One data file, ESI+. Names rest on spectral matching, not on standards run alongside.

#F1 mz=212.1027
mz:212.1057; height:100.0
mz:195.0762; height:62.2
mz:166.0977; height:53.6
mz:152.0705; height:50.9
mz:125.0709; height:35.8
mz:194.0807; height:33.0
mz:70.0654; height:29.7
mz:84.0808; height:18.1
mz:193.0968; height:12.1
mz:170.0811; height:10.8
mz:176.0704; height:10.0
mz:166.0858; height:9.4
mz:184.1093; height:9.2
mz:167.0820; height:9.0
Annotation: Not annotated. RT 27 s.

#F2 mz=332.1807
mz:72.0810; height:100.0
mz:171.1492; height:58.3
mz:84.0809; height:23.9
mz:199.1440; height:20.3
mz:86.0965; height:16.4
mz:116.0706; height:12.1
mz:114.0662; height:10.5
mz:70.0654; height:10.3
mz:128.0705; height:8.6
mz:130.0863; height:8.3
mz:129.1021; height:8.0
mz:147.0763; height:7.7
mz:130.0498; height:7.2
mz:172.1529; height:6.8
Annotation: C14H26N3O6+; most likely C14H25N3O6 as [M+H]+. No structure assigned. (p = 0.98). RT 27 s.
Ranked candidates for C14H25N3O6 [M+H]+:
Val-Val-Asp, CC(C)C(N)C(=O)NC(C(=O)NC(CC(=O)O)C(=O)O)C(C)C 0.16
not listed 0.84
Assigned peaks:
199.1440: C10H19N2O2+
171.1492: C9H19N2O+
147.0763: C5H11N2O3+
130.0863: C6H12NO2+
130.0498: C5H8NO3+
129.1021: C6H13N2O+
128.0705: C6H10NO2+
116.0706: C5H10NO2+
114.0662: C4H8N3O+
86.0965: C5H12N+
84.0809: C5H10N+
72.0810: C4H10N+
70.0654: C4H8N+

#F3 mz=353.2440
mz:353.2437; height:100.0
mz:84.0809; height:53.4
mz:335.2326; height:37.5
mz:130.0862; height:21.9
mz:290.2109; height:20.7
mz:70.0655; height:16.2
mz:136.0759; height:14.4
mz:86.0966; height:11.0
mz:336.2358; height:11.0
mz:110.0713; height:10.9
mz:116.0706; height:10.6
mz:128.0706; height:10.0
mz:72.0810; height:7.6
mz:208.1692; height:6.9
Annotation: C19H33N2O4+; most likely C19H32N2O4 as [M+H]+. No structure assigned. (p = 0.81). RT 29 s.
Assigned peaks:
353.2437: precursor
335.2326: C19H31N2O3+
290.2109: C18H28NO2+
208.1692: C13H22NO+
136.0759: C8H10NO+
130.0862: C6H12NO2+
128.0706: C6H10NO2+
116.0706: C5H10NO2+
86.0966: C5H12N+
84.0809: C5H10N+
72.0810: C4H10N+
70.0655: C4H8N+

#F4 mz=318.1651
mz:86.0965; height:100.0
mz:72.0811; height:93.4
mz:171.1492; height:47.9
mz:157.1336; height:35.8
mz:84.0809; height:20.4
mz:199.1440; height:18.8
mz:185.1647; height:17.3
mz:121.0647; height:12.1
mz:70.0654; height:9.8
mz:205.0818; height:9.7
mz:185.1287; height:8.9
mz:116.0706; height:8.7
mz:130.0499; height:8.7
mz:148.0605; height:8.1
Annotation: C13H24N3O6+; most likely C13H23N3O6 as [M+H]+. No structure assigned. (p = 0.96). RT 30 s.
Ranked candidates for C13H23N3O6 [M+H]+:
Ala-Val-Glu, CC(N)C(=O)NC(C(=O)NC(CCC(=O)O)C(=O)O)C(C)C 0.09
Val-Ala-Glu, CC(NC(=O)C(N)C(C)C)C(=O)NC(CCC(=O)O)C(=O)O 0.07
Gly-Ile-Glu, CCC(C)C(NC(=O)CN)C(=O)NC(CCC(=O)O)C(=O)O 0.03
not listed 0.81
Assigned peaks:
205.0818: C7H13N2O5+
199.1440: C10H19N2O2+
185.1647: C10H21N2O+
185.1287: C9H17N2O2+
171.1492: C9H19N2O+
157.1336: C8H17N2O+
148.0605: C5H10NO4+
130.0499: C5H8NO3+
121.0647: C8H9O+
116.0706: C5H10NO2+
86.0965: C5H12N+
84.0809: C5H10N+
72.0811: C4H10N+
70.0654: C4H8N+

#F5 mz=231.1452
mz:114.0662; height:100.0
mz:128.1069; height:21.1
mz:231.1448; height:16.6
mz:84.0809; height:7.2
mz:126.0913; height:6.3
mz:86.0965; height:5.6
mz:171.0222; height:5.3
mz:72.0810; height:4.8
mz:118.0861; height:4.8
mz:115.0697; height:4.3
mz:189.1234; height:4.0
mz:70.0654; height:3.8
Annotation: C9H19N4O3+; most likely C9H18N4O3 as [M+H]+. No structure assigned. Likely class: Carboxylic acids and derivatives. (p = 0.94). RT 30 s.
Ranked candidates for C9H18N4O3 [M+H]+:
CC(C)C(NC(=O)CN(C)C(=N)N)C(=O)O 0.19
CC(NC(=N)N)C(=O)NC(C(=O)O)C(C)C (in silico) 0.05
not listed 0.76
Assigned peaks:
231.1448: precursor
189.1234: C8H17N2O3+
128.1069: C7H14NO+
126.0913: C7H12NO+
118.0861: C5H12NO2+
114.0662: C4H8N3O+
86.0965: C5H12N+
84.0809: C5H10N+
72.0810: C4H10N+

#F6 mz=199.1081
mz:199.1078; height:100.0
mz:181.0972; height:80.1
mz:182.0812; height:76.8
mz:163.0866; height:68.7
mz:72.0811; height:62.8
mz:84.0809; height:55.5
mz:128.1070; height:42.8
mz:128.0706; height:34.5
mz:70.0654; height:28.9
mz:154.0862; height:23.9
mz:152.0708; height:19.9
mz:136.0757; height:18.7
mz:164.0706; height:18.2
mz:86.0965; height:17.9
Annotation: The ion is C9H15N2O3+. (p = 0.98). RT 31 s.
Assigned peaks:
199.1078: precursor
182.0812: C9H12NO3+
181.0972: C9H13N2O2+
164.0706: C9H10NO2+
163.0866: C9H11N2O+
154.0862: C8H12NO2+
152.0708: C8H10NO2+
136.0757: C8H10NO+
128.1070: C7H14NO+
128.0706: C6H10NO2+
86.0965: C5H12N+
84.0809: C5H10N+
72.0811: C4H10N+
70.0654: C4H8N+

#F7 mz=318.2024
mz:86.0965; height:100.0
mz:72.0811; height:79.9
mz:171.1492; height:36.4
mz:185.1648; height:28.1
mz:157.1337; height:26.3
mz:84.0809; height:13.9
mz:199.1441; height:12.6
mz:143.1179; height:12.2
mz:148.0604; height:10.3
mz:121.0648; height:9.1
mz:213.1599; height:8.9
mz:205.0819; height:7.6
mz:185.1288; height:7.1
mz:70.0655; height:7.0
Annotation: C14H28N3O5+; most likely C14H27N3O5 as [M+H]+. No structure assigned. (p = 0.96). RT 31 s.
Assigned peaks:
213.1599: C11H21N2O2+
205.0819: C7H13N2O5+
199.1441: C10H19N2O2+
185.1648: C10H21N2O+
185.1288: C9H17N2O2+
171.1492: C9H19N2O+
157.1337: C8H17N2O+
148.0604: C5H10NO4+
143.1179: C7H15N2O+
121.0648: C8H9O+
86.0965: C5H12N+
84.0809: C5H10N+
72.0811: C4H10N+
70.0655: C4H8N+

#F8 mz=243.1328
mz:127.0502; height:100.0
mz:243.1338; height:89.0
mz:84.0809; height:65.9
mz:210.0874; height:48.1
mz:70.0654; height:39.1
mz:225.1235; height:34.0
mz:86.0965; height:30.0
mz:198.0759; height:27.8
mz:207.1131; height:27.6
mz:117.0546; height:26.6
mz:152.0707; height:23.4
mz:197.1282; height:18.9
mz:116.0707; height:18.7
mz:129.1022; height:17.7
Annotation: The ion is C11H19N2O4+. (p = 0.99). RT 32 s.
Assigned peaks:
243.1338: precursor
225.1235: C11H17N2O3+
207.1131: C11H15N2O2+
198.0759: C9H12NO4+
197.1282: C10H17N2O2+
152.0707: C8H10NO2+
129.1022: C6H13N2O+
127.0502: C5H7N2O2+
117.0546: C5H9O3+
116.0707: C5H10NO2+
86.0965: C5H12N+
84.0809: C5H10N+
70.0654: C4H8N+

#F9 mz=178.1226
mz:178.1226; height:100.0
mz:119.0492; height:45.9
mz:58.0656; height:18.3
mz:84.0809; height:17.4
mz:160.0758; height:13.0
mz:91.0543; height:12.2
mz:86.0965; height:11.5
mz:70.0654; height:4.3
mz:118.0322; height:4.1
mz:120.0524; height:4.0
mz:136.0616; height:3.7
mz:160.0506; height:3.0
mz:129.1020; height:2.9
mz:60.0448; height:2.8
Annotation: The ion is C11H16NO+. (p = 1.00). RT 32 s.
Ranked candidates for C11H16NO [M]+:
(2-formylphenyl)methyl-trimethylazanium, C[N+](C)(C)Cc1ccccc1C=O 0.38
(3-formylphenyl)methyl-trimethylazanium, C[N+](C)(C)Cc1cccc(C=O)c1 0.18
trimethyl(phenacyl)azanium, C[N+](C)(C)CC(=O)c1ccccc1 0.08
(4-formylphenyl)methyl-trimethylazanium, C[N+](C)(C)Cc1ccc(C=O)cc1 0.05
not listed 0.31
Assigned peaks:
178.1226: precursor
119.0492: C8H7O+
91.0543: C7H7+
86.0965: C5H12N+
84.0809: C5H10N+
70.0654: C4H8N+
60.0448: C2H6NO+
58.0656: C3H8N+

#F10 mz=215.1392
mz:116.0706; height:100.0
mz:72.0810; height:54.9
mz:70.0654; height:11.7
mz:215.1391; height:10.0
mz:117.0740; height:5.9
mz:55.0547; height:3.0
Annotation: [M+H]+, C10H18N2O3, CC(C)C(N)C(=O)N1CCCC1C(=O)O, Valylproline [level 2]. Belongs to Carboxylic acids and derivatives. RT 33 s.
Assigned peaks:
215.1391: precursor
116.0706: C5H10NO2+ (piece *N1CCCC1C(=O)O)
72.0810: C4H10N+ valine immonium
70.0654: C4H8N+ pyrrolinium (proline/pyrrolidine immonium)
55.0547: C4H7+

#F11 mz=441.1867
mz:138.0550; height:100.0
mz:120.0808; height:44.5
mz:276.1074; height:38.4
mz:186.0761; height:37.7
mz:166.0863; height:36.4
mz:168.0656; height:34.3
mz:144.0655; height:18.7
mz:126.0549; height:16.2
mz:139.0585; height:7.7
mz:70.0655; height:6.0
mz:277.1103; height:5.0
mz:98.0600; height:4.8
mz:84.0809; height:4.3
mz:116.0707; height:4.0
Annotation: C20H29N2O9+; most likely C20H28N2O9 as [M+H]+. No structure assigned. (p = 0.99). RT 33 s.
Assigned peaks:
276.1074: C11H18NO7+
186.0761: C8H12NO4+
168.0656: C8H10NO3+
166.0863: C9H12NO2+
144.0655: C6H10NO3+
138.0550: C7H8NO2+
126.0549: C6H8NO2+
120.0808: C8H10N+
98.0600: C5H8NO+
84.0809: C5H10N+
70.0655: C4H8N+

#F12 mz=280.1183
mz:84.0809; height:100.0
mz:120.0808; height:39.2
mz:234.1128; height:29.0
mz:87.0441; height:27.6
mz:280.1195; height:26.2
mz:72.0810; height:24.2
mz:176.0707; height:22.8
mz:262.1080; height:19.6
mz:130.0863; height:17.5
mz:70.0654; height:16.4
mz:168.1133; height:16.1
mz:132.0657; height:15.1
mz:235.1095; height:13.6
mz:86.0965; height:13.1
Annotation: Ion formula probably C14H18NO5+. (p = 0.72). RT 35 s.
Assigned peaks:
280.1195: precursor
262.1080: C14H16NO4+
234.1128: C13H16NO3+
176.0707: C10H10NO2+
132.0657: C5H10NO3+
130.0863: C6H12NO2+
120.0808: C8H10N+
87.0441: C4H7O2+
86.0965: C5H12N+
84.0809: C5H10N+
72.0810: C4H10N+
70.0654: C4H8N+

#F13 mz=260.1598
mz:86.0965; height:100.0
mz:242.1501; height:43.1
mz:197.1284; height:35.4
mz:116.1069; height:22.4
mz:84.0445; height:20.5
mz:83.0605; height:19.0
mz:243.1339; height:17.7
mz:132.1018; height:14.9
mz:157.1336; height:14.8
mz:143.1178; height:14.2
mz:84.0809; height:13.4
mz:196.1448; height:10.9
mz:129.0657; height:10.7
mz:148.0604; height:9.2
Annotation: C11H22N3O4+; most likely C11H21N3O4 as [M+H]+. No structure assigned. Likely class: Carboxylic acids and derivatives. (p = 0.95). RT 35 s.
Ranked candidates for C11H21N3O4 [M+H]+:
Gln-Ile, CCC(C)C(NC(=O)C(N)CCC(N)=O)C(=O)O 0.10
Gln-Leu, CC(C)CC(NC(=O)C(N)CCC(N)=O)C(=O)O 0.06
not listed 0.84
Assigned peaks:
243.1339: C11H19N2O4+
242.1501: C11H20N3O3+
197.1284: C10H17N2O2+
196.1448: C10H18N3O+
157.1336: C8H17N2O+
148.0604: C5H10NO4+
143.1178: C7H15N2O+
132.1018: C6H14NO2+
129.0657: C5H9N2O2+
116.1069: C6H14NO+
86.0965: C5H12N+
84.0809: C5H10N+
84.0445: C4H6NO+
83.0605: C4H7N2+

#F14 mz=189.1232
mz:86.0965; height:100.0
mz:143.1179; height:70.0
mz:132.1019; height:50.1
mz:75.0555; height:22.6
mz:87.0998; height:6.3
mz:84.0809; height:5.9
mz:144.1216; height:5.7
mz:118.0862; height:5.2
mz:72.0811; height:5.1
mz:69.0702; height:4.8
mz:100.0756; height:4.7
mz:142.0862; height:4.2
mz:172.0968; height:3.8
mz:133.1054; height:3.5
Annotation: C8H17N2O3+; most likely C8H16N2O3 as [M+H]+. No structure assigned. Likely class: Carboxylic acids and derivatives. (p = 0.94). RT 36 s.
Ranked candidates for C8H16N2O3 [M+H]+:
Gly-Ile, CCC(C)C(NC(=O)CN)C(=O)O 0.15
Gly-Leu, CC(C)CC(NC(=O)CN)C(=O)O 0.12
not listed 0.73
Assigned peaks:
143.1179: C7H15N2O+
142.0862: C7H12NO2+
132.1019: C6H14NO2+
118.0862: C5H12NO2+
100.0756: C5H10NO+
86.0965: C5H12N+
84.0809: C5H10N+
75.0555: C2H7N2O+
72.0811: C4H10N+
69.0702: C5H9+

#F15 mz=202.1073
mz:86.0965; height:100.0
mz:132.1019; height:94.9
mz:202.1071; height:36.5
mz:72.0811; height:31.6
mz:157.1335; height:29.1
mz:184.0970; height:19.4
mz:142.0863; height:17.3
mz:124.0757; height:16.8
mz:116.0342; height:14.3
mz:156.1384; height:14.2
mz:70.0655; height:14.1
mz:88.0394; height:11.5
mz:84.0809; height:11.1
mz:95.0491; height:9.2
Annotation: The ion is C9H16NO4+. (p = 0.99). RT 36 s.
Assigned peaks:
202.1071: precursor
184.0970: C9H14NO3+
142.0863: C7H12NO2+
132.1019: C6H14NO2+
124.0757: C7H10NO+
116.0342: C4H6NO3+
95.0491: C6H7O+
88.0394: C3H6NO2+
86.0965: C5H12N+
84.0809: C5H10N+
72.0811: C4H10N+
70.0655: C4H8N+

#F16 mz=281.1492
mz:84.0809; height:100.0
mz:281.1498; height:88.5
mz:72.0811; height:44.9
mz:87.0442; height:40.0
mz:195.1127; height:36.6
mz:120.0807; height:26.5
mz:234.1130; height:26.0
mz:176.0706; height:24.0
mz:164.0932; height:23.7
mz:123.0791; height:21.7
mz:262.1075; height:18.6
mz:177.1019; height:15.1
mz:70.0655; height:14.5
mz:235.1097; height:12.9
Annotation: C14H21N2O4+; most likely C14H20N2O4 as [M+H]+. No structure assigned. (p = 0.91). RT 36 s.
Assigned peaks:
281.1498: precursor
234.1130: C13H16NO3+
195.1127: C10H15N2O2+
177.1019: C10H13N2O+
176.0706: C10H10NO2+
120.0807: C8H10N+
87.0442: C4H7O2+
84.0809: C5H10N+
72.0811: C4H10N+
70.0655: C4H8N+

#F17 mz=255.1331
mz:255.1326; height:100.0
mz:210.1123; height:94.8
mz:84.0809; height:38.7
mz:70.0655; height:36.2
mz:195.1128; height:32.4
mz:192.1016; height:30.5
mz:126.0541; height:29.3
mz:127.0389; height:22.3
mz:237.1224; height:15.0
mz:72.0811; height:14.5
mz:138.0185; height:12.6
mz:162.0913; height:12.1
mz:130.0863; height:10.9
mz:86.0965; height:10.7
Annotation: The ion is C12H19N2O4+. Another ion of the same compound would help confirm this. (p = 0.96). RT 37 s.
Assigned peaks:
255.1326: precursor
237.1224: C12H17N2O3+
210.1123: C11H16NO3+
195.1128: C10H15N2O2+
192.1016: C11H14NO2+
162.0913: C10H12NO+
138.0185: C6H4NO3+
130.0863: C6H12NO2+
127.0389: C6H7O3+
126.0541: C6H8NO2+
86.0965: C5H12N+
84.0809: C5H10N+
72.0811: C4H10N+
70.0655: C4H8N+

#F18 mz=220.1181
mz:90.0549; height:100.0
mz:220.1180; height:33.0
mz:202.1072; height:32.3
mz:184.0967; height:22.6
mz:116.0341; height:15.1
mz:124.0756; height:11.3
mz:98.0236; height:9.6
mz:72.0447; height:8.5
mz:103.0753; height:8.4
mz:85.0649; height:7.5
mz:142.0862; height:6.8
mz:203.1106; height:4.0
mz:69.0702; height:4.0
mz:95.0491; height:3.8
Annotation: Putatively pantothenic acid (C9H17NO5, [M+H]+): C(CNC(=O)C(O)C(C)(C)CO)C(=O)O. (Organic oxygen compounds / Organooxygen compounds). RT 37 s.
Assigned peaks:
220.1180: precursor
202.1072: C9H16NO4+
184.0967: C9H14NO3+
142.0862: C7H12NO2+
124.0756: C7H10NO+
116.0341: C4H6NO3+ (piece *C(=O)NCCC(=O)O)
103.0753: C5H11O2+ (piece *C(O)C(C)(C)CO)
98.0236: C4H4NO2+
95.0491: C6H7O+
90.0549: C3H8NO2+
85.0649: C5H9O+
72.0447: C3H6NO+
69.0702: C5H9+

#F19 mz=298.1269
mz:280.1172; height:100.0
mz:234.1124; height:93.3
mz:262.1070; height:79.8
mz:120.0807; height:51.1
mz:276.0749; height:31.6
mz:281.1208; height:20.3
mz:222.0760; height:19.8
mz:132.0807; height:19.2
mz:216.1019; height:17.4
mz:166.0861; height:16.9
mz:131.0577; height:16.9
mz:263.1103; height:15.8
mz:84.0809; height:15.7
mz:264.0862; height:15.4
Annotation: C14H20NO6+; most likely C14H19NO6 as [M+H]+. No structure assigned. Likely class: Carboxylic acids and derivatives. (p = 0.93). RT 38 s.
Ranked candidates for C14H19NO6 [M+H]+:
O=C(O)C(Cc1ccccc1)NCC1(O)OCC(O)C1O 0.24
O=C(O)C(Cc1ccccc1)NCC(=O)C(O)C(O)CO 0.19
not listed 0.57
Assigned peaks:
280.1172: C14H18NO5+
264.0862: C13H14NO5+
262.1070: C14H16NO4+
234.1124: C13H16NO3+
222.0760: C11H12NO4+
216.1019: C13H14NO2+
166.0861: C9H12NO2+
132.0807: C9H10N+
120.0807: C8H10N+
84.0809: C5H10N+

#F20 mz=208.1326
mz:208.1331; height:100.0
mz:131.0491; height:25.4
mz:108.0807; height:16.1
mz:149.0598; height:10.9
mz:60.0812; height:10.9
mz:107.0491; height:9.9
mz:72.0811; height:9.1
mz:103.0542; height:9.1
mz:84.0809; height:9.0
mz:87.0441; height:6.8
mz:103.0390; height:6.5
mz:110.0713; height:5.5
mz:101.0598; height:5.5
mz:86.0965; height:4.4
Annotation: The ion is C12H18NO2+. (p = 1.00). RT 39 s.
Assigned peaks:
208.1331: precursor
149.0598: C9H9O2+
131.0491: C9H7O+
108.0807: C7H10N+
107.0491: C7H7O+
103.0542: C8H7+
101.0598: C5H9O2+
87.0441: C4H7O2+
86.0965: C5H12N+
84.0809: C5H10N+
72.0811: C4H10N+
60.0812: C3H10N+

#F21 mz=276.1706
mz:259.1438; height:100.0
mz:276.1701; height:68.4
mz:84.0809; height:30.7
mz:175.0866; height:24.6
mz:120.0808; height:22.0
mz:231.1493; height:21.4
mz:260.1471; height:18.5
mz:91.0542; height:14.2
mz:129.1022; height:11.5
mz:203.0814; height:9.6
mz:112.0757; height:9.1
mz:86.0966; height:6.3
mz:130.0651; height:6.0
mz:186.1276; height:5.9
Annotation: The ion is C15H22N3O2+. Likely class: Carboxylic acids and derivatives. (p = 1.00). RT 41 s.
Ranked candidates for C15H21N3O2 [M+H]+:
3-(4-aminobutyl)-6-benzylpiperazine-2,5-dione, NCCCCC1NC(=O)C(Cc2ccccc2)NC1=O 0.41
not listed 0.59
Assigned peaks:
276.1701: precursor
259.1438: C15H19N2O2+
231.1493: C14H19N2O+
203.0814: C11H11N2O2+
186.1276: C13H16N+
175.0866: C10H11N2O+
130.0651: C9H8N+
129.1022: C6H13N2O+
120.0808: C8H10N+
112.0757: C6H10NO+
91.0542: C7H7+
86.0966: C5H12N+
84.0809: C5H10N+

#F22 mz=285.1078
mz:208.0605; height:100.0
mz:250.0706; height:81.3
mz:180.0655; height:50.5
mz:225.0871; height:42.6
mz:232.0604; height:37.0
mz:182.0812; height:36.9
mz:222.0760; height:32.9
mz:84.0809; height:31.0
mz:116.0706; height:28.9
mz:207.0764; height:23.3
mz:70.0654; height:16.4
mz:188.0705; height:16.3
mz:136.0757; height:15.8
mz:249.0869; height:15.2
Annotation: The ion is C12H17N2O6+. (p = 0.99). RT 41 s.
Assigned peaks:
250.0706: C12H12NO5+
249.0869: C12H13N2O4+
232.0604: C12H10NO4+
225.0871: C10H13N2O4+
222.0760: C11H12NO4+
208.0605: C10H10NO4+
207.0764: C10H11N2O3+
188.0705: C11H10NO2+
182.0812: C9H12NO3+
180.0655: C9H10NO3+
136.0757: C8H10NO+
116.0706: C5H10NO2+
84.0809: C5H10N+
70.0654: C4H8N+

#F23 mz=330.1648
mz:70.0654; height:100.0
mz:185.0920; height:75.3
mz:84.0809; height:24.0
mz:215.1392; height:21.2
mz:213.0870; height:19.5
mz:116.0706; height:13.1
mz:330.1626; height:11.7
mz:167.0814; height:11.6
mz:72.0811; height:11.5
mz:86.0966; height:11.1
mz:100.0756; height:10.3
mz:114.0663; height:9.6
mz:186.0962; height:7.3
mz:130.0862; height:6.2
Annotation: C14H24N3O6+; most likely C14H23N3O6 as [M+H]+. No structure assigned. (p = 0.98). RT 42 s.
Assigned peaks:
330.1626: precursor
215.1392: C10H19N2O3+
213.0870: C9H13N2O4+
185.0920: C8H13N2O3+
167.0814: C8H11N2O2+
130.0862: C6H12NO2+
116.0706: C5H10NO2+
114.0663: C4H8N3O+
100.0756: C5H10NO+
86.0966: C5H12N+
84.0809: C5H10N+
72.0811: C4H10N+
70.0654: C4H8N+

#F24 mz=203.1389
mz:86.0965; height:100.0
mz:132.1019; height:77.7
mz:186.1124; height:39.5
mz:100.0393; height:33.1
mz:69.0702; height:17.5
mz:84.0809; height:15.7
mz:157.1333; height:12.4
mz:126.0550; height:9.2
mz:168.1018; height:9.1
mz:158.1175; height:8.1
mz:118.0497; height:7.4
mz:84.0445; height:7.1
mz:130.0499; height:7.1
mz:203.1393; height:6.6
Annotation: C9H19N2O3+; most likely C9H18N2O3 as [M+H]+. No structure assigned. Likely class: Carboxylic acids and derivatives. (p = 0.74). RT 42 s.
Ranked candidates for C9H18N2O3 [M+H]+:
2-(3-aminopropanoylamino)-3-methylpentanoic acid, CCC(C)C(NC(=O)CCN)C(=O)O 0.10
not listed 0.90
Assigned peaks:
203.1393: precursor
186.1124: C9H16NO3+
168.1018: C9H14NO2+
158.1175: C8H16NO2+
157.1333: C8H17N2O+
132.1019: C6H14NO2+
130.0499: C5H8NO3+
126.0550: C6H8NO2+
118.0497: C4H8NO3+
100.0393: C4H6NO2+
86.0965: C5H12N+
84.0809: C5H10N+
84.0445: C4H6NO+
69.0702: C5H9+

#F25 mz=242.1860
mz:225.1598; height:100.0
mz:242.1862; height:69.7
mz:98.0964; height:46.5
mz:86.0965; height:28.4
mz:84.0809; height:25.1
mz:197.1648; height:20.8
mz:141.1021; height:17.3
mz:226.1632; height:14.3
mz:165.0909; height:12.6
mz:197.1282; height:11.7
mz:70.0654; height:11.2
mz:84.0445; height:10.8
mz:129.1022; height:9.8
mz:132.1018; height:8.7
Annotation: C12H24N3O2+; most likely C12H23N3O2 as [M+H]+. No structure assigned. (p = 0.70). RT 43 s.
Ranked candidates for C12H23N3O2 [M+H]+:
3-(4-aminobutyl)-6-(2-methylpropyl)piperazine-2,5-dione, CC(C)CC1NC(=O)C(CCCCN)NC1=O 0.40
3-(4-aminobutyl)-6-[(2S)-butan-2-yl]piperazine-2,5-dione, CCC(C)C1NC(=O)C(CCCCN)NC1=O (in silico) 0.10
not listed 0.50
Assigned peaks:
242.1862: precursor
225.1598: C12H21N2O2+
197.1648: C11H21N2O+
197.1282: C10H17N2O2+
141.1021: C7H13N2O+
132.1018: C6H14NO2+
129.1022: C6H13N2O+
98.0964: C6H12N+
86.0965: C5H12N+
84.0809: C5H10N+
84.0445: C4H6NO+
70.0654: C4H8N+

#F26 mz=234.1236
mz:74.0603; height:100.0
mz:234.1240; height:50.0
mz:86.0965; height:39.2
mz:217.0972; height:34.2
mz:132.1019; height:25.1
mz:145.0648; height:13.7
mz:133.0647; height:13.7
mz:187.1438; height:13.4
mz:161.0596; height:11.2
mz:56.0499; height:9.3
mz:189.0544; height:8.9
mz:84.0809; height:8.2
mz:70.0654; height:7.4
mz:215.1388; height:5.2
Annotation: The ion is C12H16N3O2+. (p = 0.98). RT 44 s.
Assigned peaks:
234.1240: precursor
217.0972: C12H13N2O2+
161.0596: C10H9O2+
145.0648: C10H9O+
133.0647: C9H9O+
86.0965: C5H12N+
84.0809: C5H10N+
74.0603: C3H8NO+
70.0654: C4H8N+
56.0499: C3H6N+

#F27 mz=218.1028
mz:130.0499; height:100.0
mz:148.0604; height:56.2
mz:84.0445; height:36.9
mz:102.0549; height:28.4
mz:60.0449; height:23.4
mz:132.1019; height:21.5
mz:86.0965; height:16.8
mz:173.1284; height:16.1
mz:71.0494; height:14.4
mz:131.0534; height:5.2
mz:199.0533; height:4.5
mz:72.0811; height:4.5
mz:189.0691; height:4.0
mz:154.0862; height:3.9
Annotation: C9H16NO5+; most likely C9H15NO5 as [M+H]+. No structure assigned. Likely class: Carboxylic acids and derivatives. (p = 0.95). RT 44 s.
Ranked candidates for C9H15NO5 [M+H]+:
2-(butanoylamino)pentanedioic acid, CCCC(=O)NC(CCC(=O)O)C(=O)O 0.42
not listed 0.58
Assigned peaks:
148.0604: C5H10NO4+
132.1019: C6H14NO2+
130.0499: C5H8NO3+
102.0549: C4H8NO2+
86.0965: C5H12N+
84.0445: C4H6NO+
72.0811: C4H10N+
71.0494: C4H7O+
60.0449: C2H6NO+

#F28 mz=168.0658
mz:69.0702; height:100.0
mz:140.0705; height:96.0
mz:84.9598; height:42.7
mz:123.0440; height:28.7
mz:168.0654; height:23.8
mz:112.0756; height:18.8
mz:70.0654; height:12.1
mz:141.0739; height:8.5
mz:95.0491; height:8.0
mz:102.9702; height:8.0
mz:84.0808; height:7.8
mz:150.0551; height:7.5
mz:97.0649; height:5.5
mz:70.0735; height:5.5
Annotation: The ion is C8H10NO3+. (p = 0.99). RT 44 s.
Assigned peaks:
168.0654: precursor
150.0551: C8H8NO2+
140.0705: C7H10NO2+
123.0440: C7H7O2+
112.0756: C6H10NO+
97.0649: C6H9O+
95.0491: C6H7O+
84.0808: C5H10N+
70.0654: C4H8N+
69.0702: C5H9+

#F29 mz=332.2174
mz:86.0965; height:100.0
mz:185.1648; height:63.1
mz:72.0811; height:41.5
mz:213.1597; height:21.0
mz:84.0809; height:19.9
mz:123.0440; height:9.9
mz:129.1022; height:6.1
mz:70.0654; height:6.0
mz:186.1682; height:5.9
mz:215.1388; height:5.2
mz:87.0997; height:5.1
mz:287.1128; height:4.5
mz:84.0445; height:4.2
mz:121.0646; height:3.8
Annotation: C15H30N3O5+; most likely C15H29N3O5 as [M+H]+. No structure assigned. (p = 0.98). RT 45 s.
Ranked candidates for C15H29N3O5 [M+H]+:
Leu-Val-Thr, CC(C)CC(N)C(=O)NC(C(=O)NC(C(=O)O)C(C)O)C(C)C 0.09
Ile-Val-Thr, CCC(C)C(N)C(=O)NC(C(=O)NC(C(=O)O)C(C)O)C(C)C 0.03
not listed 0.88
Assigned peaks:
215.1388: C10H19N2O3+
213.1597: C11H21N2O2+
185.1648: C10H21N2O+
129.1022: C6H13N2O+
123.0440: C7H7O2+
86.0965: C5H12N+
84.0809: C5H10N+
84.0445: C4H6NO+
72.0811: C4H10N+
70.0654: C4H8N+

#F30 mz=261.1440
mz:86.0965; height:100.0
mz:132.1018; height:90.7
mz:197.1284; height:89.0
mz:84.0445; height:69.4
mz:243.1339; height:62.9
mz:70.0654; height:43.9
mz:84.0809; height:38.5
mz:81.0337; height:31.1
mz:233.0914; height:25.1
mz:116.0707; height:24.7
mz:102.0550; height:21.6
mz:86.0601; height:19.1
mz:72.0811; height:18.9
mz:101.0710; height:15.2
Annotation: C11H21N2O5+; most likely C11H20N2O5 as [M+H]+. No structure assigned. Likely class: Carboxylic acids and derivatives. (p = 0.95). RT 46 s.
Ranked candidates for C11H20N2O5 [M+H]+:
Glu-Leu, CC(C)CC(NC(=O)C(N)CCC(=O)O)C(=O)O 0.19
glutamylisoleucine, CCC(C)C(NC(=O)C(N)CCC(=O)O)C(=O)O 0.10
not listed 0.71
Assigned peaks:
243.1339: C11H19N2O4+
197.1284: C10H17N2O2+
132.1018: C6H14NO2+
116.0707: C5H10NO2+
102.0550: C4H8NO2+
101.0710: C4H9N2O+
86.0965: C5H12N+
86.0601: C4H8NO+
84.0809: C5H10N+
84.0445: C4H6NO+
81.0337: C5H5O+
72.0811: C4H10N+
70.0654: C4H8N+

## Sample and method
Organism: Mus musculus
Instrument: Q Exactive
Study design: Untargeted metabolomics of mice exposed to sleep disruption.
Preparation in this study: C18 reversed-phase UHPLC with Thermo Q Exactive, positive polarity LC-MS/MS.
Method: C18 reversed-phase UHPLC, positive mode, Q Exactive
Strain: C57BL/6N
Treatment: sleep disruption (group not specified)
Title: ONR MouseStudy
Repository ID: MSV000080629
